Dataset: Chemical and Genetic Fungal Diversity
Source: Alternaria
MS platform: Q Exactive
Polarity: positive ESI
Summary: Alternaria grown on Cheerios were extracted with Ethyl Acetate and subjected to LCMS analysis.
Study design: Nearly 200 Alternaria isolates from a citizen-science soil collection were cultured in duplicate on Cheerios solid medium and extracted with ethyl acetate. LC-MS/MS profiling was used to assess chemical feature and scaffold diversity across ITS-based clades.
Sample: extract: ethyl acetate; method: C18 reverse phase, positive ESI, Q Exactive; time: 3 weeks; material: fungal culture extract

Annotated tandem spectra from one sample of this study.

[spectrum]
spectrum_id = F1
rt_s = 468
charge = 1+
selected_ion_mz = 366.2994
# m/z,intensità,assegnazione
324.2889,7.3,C20H38NO2+
307.2822,12.7,
306.2785,100.0,C20H36NO+
104.0704,8.6,C4H10NO2+
87.0439,5.8,C4H7O2+
62.0602,10.5,C2H8NO+
-> Ion C22H40NO3+, likely [M+H]+ of C22H39NO3; structure open. Class: Fatty Acyls.
Candidates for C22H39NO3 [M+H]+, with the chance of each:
CCCCCC=CCC=CCCCCCCCC(=O)NCCOC(C)=O (in silico), p=0.22
something else, p=0.78

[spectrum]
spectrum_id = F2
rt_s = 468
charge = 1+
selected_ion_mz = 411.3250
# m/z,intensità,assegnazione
411.3253,65.3,precursor
393.3145,44.7,C28H41O+
375.3037,11.1,C28H39+
306.2784,15.2,
269.1887,18.0,C19H25O+
267.1738,12.1,C19H23O+
251.1789,16.1,C19H23+
214.1072,25.4,
182.1174,18.4,
173.0958,8.9,C12H13O+
125.1323,11.8,C9H17+
109.1010,12.0,C8H13+
107.0853,10.2,C8H11+
95.0854,13.6,C7H11+
83.0854,32.3,C6H11+
81.0698,13.5,C6H9+
69.0699,100.0,C5H9+
57.0701,18.7,C4H9+
-> Ion formula C28H43O2+; adduct and structure open. Class: Steroids and steroid derivatives.

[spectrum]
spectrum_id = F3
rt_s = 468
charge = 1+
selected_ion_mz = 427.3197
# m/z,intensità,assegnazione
427.3206,52.3,precursor
409.3095,34.8,C28H41O2+
391.2987,8.5,C28H39O+
285.1845,15.8,
267.1740,9.6,C19H23O+
189.0908,10.9,C12H13O2+
147.1166,7.9,C11H15+
145.1010,9.2,C11H13+
133.1010,8.7,C10H13+
125.1323,13.3,
121.1009,8.1,C9H13+
109.1010,9.2,C8H13+
107.0853,9.4,C8H11+
95.0854,15.1,C7H11+
83.0854,30.9,C6H11+
81.0698,13.8,C6H9+
69.0699,100.0,C5H9+
57.0701,17.4,C4H9+
-> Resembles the [M+H]+ spectrum of Ergosterol peroxide (CC(C)C(C)C=CC(C)C1CCC2C1(C)CCC1C23C=CC2(CC(O)CCC12C)OO3, m/z 429.3363); the precursor differs by -H2. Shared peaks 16, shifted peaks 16. Ion C28H43O3+, neutral C28H42O3. Treat the relationship as a lead only.

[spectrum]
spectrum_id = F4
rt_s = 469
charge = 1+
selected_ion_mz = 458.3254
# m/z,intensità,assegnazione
441.2985,28.7,C28H41O4+
423.2884,15.0,C28H39O3+
299.1631,7.2,C19H23O3+
220.1044,7.0,
219.1011,100.0,C13H15O3+
189.0905,8.3,C12H13O2+
153.0907,42.5,C9H13O2+
147.1166,11.2,C11H15+
135.0802,13.1,C9H11O+
123.1167,7.0,C9H15+
109.1010,8.4,C8H13+
107.0853,6.9,C8H11+
95.0854,11.2,C7H11+
93.0697,13.1,C7H9+
83.0854,14.0,C6H11+
81.0697,8.1,C6H9+
69.0699,33.1,C5H9+
57.0701,7.6,C4H9+
-> Ion formula C28H44NO4+; adduct and structure open.

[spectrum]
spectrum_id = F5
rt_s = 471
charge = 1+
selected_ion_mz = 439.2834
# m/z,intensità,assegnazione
421.2566,9.2,
297.1400,12.6,
259.1629,25.3,
233.1850,9.3,
187.0750,40.8,C12H11O2+
155.1427,17.9,C10H19O+
125.0595,10.3,C7H9O2+
123.1165,18.2,C9H15+
121.0282,32.1,C7H5O2+
109.1010,12.8,C8H13+
107.0853,12.0,C8H11+
95.0853,21.8,C7H11+
85.0646,100.0,C5H9O+
83.0854,22.1,C6H11+
81.0698,20.9,C6H9+
69.0698,60.8,C5H9+
57.0701,11.1,C4H9+
55.0545,9.4,C4H7+
-> Ion formula C28H39O4+; adduct and structure open.

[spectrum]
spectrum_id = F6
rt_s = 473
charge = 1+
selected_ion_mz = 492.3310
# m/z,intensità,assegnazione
328.2345,5.1,
327.2311,37.1,C22H31O2+
255.2103,25.4,C19H27+
185.1323,7.4,C14H17+
174.1355,7.2,
173.1322,100.0,C13H17+
87.0439,26.5,C4H7O2+
-> Ion C28H46NO6+, likely [M+NH4]+ of C28H42O6; structure open. Class: Prenol lipids.
Candidates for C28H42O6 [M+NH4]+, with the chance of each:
CC(=O)OCCOCCOCCOC(=O)C1(C)CCCC2(C)c3ccc(C(C)C)cc3CCC12 (in silico), p=0.21
something else, p=0.79

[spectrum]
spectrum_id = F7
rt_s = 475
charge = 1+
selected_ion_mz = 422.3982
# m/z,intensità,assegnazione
422.3971,14.7,precursor
341.3235,13.9,
340.3202,100.0,C21H42NO2+
283.2626,28.4,C18H35O2+
102.0912,21.3,C5H12NO+
84.0807,4.2,C5H10N+
-> Ion formula C27H52NO2+; adduct and structure open.

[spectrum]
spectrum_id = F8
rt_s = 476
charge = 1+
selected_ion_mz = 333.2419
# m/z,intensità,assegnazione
316.2343,11.9,
315.2310,91.5,C21H31O2+
245.1531,18.6,C16H21O2+
219.2102,24.1,C16H27+
191.1063,38.6,C12H15O2+
163.1478,16.4,C12H19+
149.1322,99.5,C11H17+
147.1165,15.2,C11H15+
135.1166,16.7,C10H15+
125.1323,23.2,C9H17+
121.1009,19.9,C9H13+
107.0853,29.3,C8H11+
95.0854,25.1,C7H11+
93.0697,26.1,C7H9+
83.0854,35.3,C6H11+
81.0698,13.5,C6H9+
69.0698,100.0,C5H9+
57.0701,23.5,C4H9+
-> Ion C21H33O3+, likely [M+H]+ of C21H32O3; structure open.
Candidates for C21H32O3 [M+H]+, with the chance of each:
Demethylincisterol A3, CC(C)C(C)C=CC(C)C1CCC2C3=CC(=O)OC3(O)CCC21C, p=0.33
Camphosterol A, CC(C=CC(C)C1CCC2C3=CC(=O)OC3CCC21C)C(C)CO, p=0.12
Fusariumin C, CCC(C)C(C)C=CC(C)C1CCC2=C(C(=O)O)C(=O)CCC21C, p=0.05
Fusosteride A, CC(C)C(C)C=CC(C)C1CCC2=C(CC(=O)O)C(=O)CCC21C, p=0.05
something else, p=0.45

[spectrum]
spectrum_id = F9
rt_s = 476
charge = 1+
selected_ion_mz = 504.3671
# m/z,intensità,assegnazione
333.2414,8.7,C21H33O3+
316.2343,12.0,
315.2309,100.0,C21H31O2+
245.1530,5.4,C16H21O2+
219.2103,6.0,C16H27+
191.1062,11.2,C12H15O2+
149.1322,19.0,C11H17+
125.1322,5.6,C9H17+
95.0853,4.0,C7H11+
83.0854,6.2,C6H11+
69.0698,15.3,C5H9+
-> Ion formula C30H50NO5+; adduct and structure open.

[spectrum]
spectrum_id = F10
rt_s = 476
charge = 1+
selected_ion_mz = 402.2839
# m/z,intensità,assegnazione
311.1845,17.2,
255.1221,23.8,
199.0598,15.6,C9H11O5+
182.0526,6.5,
181.0491,100.0,C9H9O4+
171.0649,4.5,C8H11O4+
153.0543,7.3,C8H9O3+
137.0595,5.5,C8H9O2+
127.1115,6.6,C8H15O+
109.0646,33.7,C7H9O+
-> Ion C21H40NO6+, likely [M+NH4]+ of C21H36O6; structure open.
Candidates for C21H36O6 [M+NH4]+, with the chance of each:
tributyl cyclohexane-1,2,4-tricarboxylate, CCCCOC(=O)C1CCC(C(=O)OCCCC)C(C(=O)OCCCC)C1, p=0.22
tributyl cyclohexane-1,2,3-tricarboxylate, CCCCOC(=O)C1CCCC(C(=O)OCCCC)C1C(=O)OCCCC, p=0.13
tributyl cyclohexane-1,3,5-tricarboxylate, CCCCOC(=O)C1CC(C(=O)OCCCC)CC(C(=O)OCCCC)C1, p=0.11
tris(2-methylpropyl) cyclohexane-1,2,3-tricarboxylate, CC(C)COC(=O)C1CCCC(C(=O)OCC(C)C)C1C(=O)OCC(C)C, p=0.09
tris(2-methylpropyl) cyclohexane-1,3,5-tricarboxylate, CC(C)COC(=O)C1CC(C(=O)OCC(C)C)CC(C(=O)OCC(C)C)C1, p=0.07
something else, p=0.38

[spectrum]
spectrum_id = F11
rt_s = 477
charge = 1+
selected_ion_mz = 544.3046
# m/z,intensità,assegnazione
544.3044,100.0,precursor
526.2932,25.0,C34H40NO4+
435.1982,12.3,
434.1953,83.6,C26H28NO5+
323.2361,12.7,C23H31O+
295.2413,21.7,C22H31+
281.2258,21.9,C21H29+
185.1322,13.6,C14H17+
175.1478,16.5,C13H19+
173.1321,17.0,C13H17+
171.1164,10.2,C13H15+
147.1166,20.6,C11H15+
135.1166,73.4,C10H15+
121.1010,10.5,C9H13+
119.0853,10.5,C9H11+
109.1010,14.5,C8H13+
107.0853,9.9,C8H11+
107.0490,32.0,C7H7O+
-> Ion formula C34H42NO5+; adduct and structure open.

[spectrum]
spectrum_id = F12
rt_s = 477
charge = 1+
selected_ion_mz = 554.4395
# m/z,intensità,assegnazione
554.4404,51.0,precursor
366.3356,4.5,C23H44NO2+
341.3234,11.7,
340.3201,100.0,C21H42NO2+
283.2625,42.0,C18H35O2+
123.1166,31.2,C9H15+
115.0388,6.6,C5H7O3+
102.0912,27.1,C5H12NO+
84.0807,5.2,C5H10N+
81.0698,10.3,C6H9+
-> Ion formula C32H60NO6+; adduct and structure open. Class: Fatty Acyls.

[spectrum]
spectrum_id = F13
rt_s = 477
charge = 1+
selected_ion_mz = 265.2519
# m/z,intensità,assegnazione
265.2520,100.0,precursor
247.2415,30.4,C18H31+
149.1322,13.5,C11H17+
135.1166,20.2,C10H15+
123.1166,8.7,C9H15+
121.1010,17.6,C9H13+
111.1166,15.0,C8H15+
109.1010,18.3,C8H13+
107.0853,6.9,C8H11+
97.1010,31.8,C7H13+
95.0853,29.7,C7H11+
83.0854,34.0,C6H11+
81.0698,24.4,C6H9+
71.0855,8.0,C5H11+
69.0698,30.4,C5H9+
67.0542,11.6,C5H7+
57.0701,10.7,C4H9+
55.0544,10.9,C4H7+
-> Ion formula C18H33O+; adduct and structure open. Class: Fatty Acyls. Possibly formed in the source.

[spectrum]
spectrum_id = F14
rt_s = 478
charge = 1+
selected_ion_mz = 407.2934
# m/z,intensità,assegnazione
407.2934,100.0,precursor
307.2050,4.2,C22H27O+
267.1738,26.2,C19H23O+
223.1475,3.8,C17H19+
213.1270,14.7,C15H17O+
195.1166,7.4,C15H15+
193.1584,4.3,C13H21O+
185.1320,3.8,C14H17+
173.0957,3.8,C12H13O+
165.1272,5.0,C11H17O+
139.1115,9.1,C9H15O+
135.1166,7.8,C10H15+
123.1166,7.0,C9H15+
107.0853,4.5,C8H11+
99.0803,28.2,C6H11O+
95.0854,4.3,C7H11+
81.0698,6.5,C6H9+
71.0491,7.6,C4H7O+
-> Ion formula C28H39O2+; adduct and structure open. Class: Steroids and steroid derivatives.

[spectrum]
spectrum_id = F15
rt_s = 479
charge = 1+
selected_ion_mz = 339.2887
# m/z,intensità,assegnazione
339.2885,100.0,precursor
283.2627,10.3,C18H35O2+
135.1166,14.6,C10H15+
121.1010,15.8,C9H13+
109.1010,13.9,C8H13+
107.0853,8.7,C8H11+
102.0912,8.1,
97.1010,20.1,C7H13+
95.0854,27.0,C7H11+
93.0698,9.0,C7H9+
83.0854,29.4,C6H11+
81.0698,22.2,C6H9+
71.0855,8.6,C5H11+
69.0699,31.6,C5H9+
67.0543,14.3,C5H7+
57.0701,12.9,C4H9+
57.0337,13.0,C3H5O+
55.0545,13.7,C4H7+
-> Ion formula C21H39O3+; adduct and structure open. Class: Glycerolipids. Possibly formed in the source.

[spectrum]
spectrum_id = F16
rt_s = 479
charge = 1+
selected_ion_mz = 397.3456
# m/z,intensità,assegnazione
397.3468,100.0,precursor
379.3353,92.9,C28H43+
356.2266,31.2,
253.1946,22.2,C19H25+
239.1790,21.6,C18H23+
225.1632,27.6,C17H21+
213.1635,25.1,C16H21+
211.1478,36.7,C16H19+
199.1478,32.8,C15H19+
197.1322,22.3,C15H17+
185.1323,24.9,C14H17+
159.1165,22.3,C12H15+
157.1009,23.8,C12H13+
97.1010,21.6,C7H13+
83.0854,29.9,C6H11+
81.0698,25.4,C6H9+
69.0699,53.8,C5H9+
57.0701,25.8,C4H9+
-> Ion formula C28H45O+; adduct and structure open. Class: Steroids and steroid derivatives.

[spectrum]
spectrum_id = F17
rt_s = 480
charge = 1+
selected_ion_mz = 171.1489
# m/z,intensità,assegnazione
171.1488,100.0,precursor
153.1272,2.3,
153.0906,2.3,
135.1165,2.2,
130.0497,4.5,
107.0854,2.4,C8H11+
100.1119,3.4,C6H14N+
89.0708,53.2,C3H9N2O+
84.0442,2.8,C4H6NO+
83.0854,8.3,C6H11+
72.0443,26.0,C3H6NO+
69.0700,2.5,C5H9+
55.0545,2.3,C4H7+
-> Ion C9H19N2O+, likely [M+H]+ of C9H18N2O; structure open.
Candidates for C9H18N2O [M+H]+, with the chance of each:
3-Cyclohexyl-1,1-dimethylurea, CN(C)C(=O)NC1CCCCC1, p=0.14
something else, p=0.86

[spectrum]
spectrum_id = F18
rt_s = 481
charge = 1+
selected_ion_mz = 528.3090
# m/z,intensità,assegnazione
528.3093,100.0,precursor
420.2612,11.4,
404.1842,16.5,C25H26NO4+
394.2736,11.2,C26H36NO2+
377.2458,15.2,C26H33O2+
335.2362,34.9,C24H31O+
310.1433,11.2,C19H20NO3+
281.2253,11.3,C21H29+
147.1167,18.0,C11H15+
135.1167,43.2,C10H15+
133.1010,14.7,C10H13+
123.1167,15.9,C9H15+
119.0854,11.9,C9H11+
109.1010,24.2,C8H13+
107.0854,12.1,C8H11+
107.0490,56.3,C7H7O+
95.0854,16.2,C7H11+
81.0698,13.5,C6H9+
-> Ion formula C34H42NO4+; adduct and structure open.
Candidates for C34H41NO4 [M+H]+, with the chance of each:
Phomapyrrolidone B, CC1=CC2(C)C(=C(C)C3C4CC(C)CC(C)C4C4Oc5ccc(cc5)CC5C(O)=NC(=O)C5C(=O)C2C43)C1C, p=0.09
CC1=CC2(C)C(=C(C)C3C4CC(C)CC(C)C4C4Oc5ccc(cc5)CC5(O)C=C(C(=O)C2C43)C(O)=N5)C1C, p=0.08
C=CC(C)=CC1(C)C=C(C)C2C3CC(C)CC(C)C3C3Oc4ccc(cc4)CC4C(=O)NC(=O)C4C(=O)C1C32, p=0.05
something else, p=0.78

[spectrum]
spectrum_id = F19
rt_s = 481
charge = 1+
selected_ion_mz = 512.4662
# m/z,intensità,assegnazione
512.4665,100.0,precursor
369.3548,9.7,
368.3514,82.7,C23H46NO2+
328.3204,6.8,C20H42NO2+
312.2974,3.6,
311.2938,39.0,C20H39O2+
129.0908,7.6,C7H13O2+
123.1166,8.4,C9H15+
103.0752,4.1,C5H11O2+
102.0912,20.6,C5H12NO+
85.0647,7.1,C5H9O+
84.0806,3.9,C5H10N+
81.0698,4.1,C6H9+
73.0283,28.8,C3H5O2+
62.0602,8.3,C2H8NO+
59.0493,5.0,C3H7O+
-> Ion formula C31H62NO4+; adduct and structure open. Class: Fatty Acyls.

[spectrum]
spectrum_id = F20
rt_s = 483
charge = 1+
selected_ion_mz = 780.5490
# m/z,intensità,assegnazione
780.5491,24.7,precursor
722.4792,5.4,
721.4760,20.7,C39H71NaO8P+
598.4876,7.5,
597.4844,29.9,
575.5022,9.8,C37H67O4+
188.0080,4.7,C4H8NNaO4P+
184.0731,53.9,
146.9815,100.0,C2H5NaO4P+
109.1011,4.6,C8H13+
95.0854,9.7,C7H11+
86.0963,47.2,C5H12N+
81.0698,9.9,C6H9+
71.0855,5.0,C5H11+
71.0729,4.1,
67.0542,6.3,C5H7+
57.0701,5.4,C4H9+
-> Ion C42H80NNaO8P+, likely [M+Na]+ of C42H80NO8P; structure open. Class: Glycerophospholipids.
